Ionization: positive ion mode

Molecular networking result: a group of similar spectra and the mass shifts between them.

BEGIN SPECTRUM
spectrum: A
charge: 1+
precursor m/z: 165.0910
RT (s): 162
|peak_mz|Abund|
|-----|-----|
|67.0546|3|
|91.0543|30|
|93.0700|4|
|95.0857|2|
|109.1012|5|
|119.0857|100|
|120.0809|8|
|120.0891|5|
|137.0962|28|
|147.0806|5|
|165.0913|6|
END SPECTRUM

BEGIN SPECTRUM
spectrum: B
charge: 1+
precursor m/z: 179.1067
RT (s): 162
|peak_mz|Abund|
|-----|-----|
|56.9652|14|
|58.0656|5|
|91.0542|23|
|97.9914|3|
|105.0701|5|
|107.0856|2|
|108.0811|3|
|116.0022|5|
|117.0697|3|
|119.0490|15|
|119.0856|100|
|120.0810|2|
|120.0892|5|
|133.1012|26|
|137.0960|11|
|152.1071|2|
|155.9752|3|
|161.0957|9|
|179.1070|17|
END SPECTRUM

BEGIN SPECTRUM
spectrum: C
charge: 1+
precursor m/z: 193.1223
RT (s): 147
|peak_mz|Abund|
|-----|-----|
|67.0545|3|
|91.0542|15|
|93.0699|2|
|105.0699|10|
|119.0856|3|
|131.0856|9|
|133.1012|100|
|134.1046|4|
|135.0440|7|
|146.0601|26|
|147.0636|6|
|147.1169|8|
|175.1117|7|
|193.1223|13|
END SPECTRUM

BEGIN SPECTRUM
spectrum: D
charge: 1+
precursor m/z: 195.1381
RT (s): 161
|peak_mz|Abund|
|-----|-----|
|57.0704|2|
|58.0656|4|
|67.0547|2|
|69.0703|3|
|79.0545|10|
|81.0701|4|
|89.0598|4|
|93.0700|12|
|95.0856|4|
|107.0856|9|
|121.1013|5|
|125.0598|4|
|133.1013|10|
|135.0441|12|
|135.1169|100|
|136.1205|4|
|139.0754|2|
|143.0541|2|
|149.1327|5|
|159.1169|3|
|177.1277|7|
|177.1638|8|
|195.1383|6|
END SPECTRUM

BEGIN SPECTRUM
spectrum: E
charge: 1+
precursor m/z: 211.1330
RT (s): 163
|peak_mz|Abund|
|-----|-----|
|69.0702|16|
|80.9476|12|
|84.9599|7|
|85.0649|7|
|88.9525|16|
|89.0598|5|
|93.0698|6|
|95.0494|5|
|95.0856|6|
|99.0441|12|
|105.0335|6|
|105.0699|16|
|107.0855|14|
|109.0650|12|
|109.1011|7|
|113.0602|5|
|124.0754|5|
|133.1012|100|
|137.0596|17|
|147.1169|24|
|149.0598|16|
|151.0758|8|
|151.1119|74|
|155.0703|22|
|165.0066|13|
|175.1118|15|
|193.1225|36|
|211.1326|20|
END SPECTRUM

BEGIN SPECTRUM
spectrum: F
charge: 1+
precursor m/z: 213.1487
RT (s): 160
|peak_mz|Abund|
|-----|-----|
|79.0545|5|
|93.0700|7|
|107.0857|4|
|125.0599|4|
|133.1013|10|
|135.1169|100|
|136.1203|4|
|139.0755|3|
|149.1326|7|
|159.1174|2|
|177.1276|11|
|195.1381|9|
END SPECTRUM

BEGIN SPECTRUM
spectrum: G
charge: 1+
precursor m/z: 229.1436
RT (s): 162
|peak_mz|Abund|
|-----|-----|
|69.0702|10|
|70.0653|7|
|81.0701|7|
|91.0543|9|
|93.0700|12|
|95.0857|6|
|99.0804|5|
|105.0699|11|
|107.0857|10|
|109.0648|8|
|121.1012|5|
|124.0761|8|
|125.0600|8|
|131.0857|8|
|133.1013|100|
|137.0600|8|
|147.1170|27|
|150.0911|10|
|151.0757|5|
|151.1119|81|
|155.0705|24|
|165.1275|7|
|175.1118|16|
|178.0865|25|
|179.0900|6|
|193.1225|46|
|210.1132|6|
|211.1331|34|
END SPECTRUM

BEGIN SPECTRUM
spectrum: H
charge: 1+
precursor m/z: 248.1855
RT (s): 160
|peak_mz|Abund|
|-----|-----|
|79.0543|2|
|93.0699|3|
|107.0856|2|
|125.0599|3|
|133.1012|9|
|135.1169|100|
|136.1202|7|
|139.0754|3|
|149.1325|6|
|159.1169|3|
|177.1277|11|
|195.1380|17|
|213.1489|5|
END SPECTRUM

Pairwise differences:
G = E +H2O (18.0106)
G = F +O (15.9949)
H = F +H5NO (35.0368)
F = D +H2O (18.0107)
D = C +H2 (2.0158)
C = B +CH2 (14.0156)
B = A +CH2 (14.0156)

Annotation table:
E: Formula C12H18O3, ion [M+H]+. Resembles Jasmonic acid (CCC=CCC1C(=O)CCC1CC(=O)O) but not peak for peak; possibly an isomer.
G: Likely formula C12H20O4 ([M+H]+, ion C12H21O4+).
F: The ion is C12H21O3+.
H: The ion is C12H26NO4+.
D: The ion is C12H19O2+.
C: The ion is C12H17O2+.
B: The ion is C11H15O2+.
A: The ion is C10H13O2+.
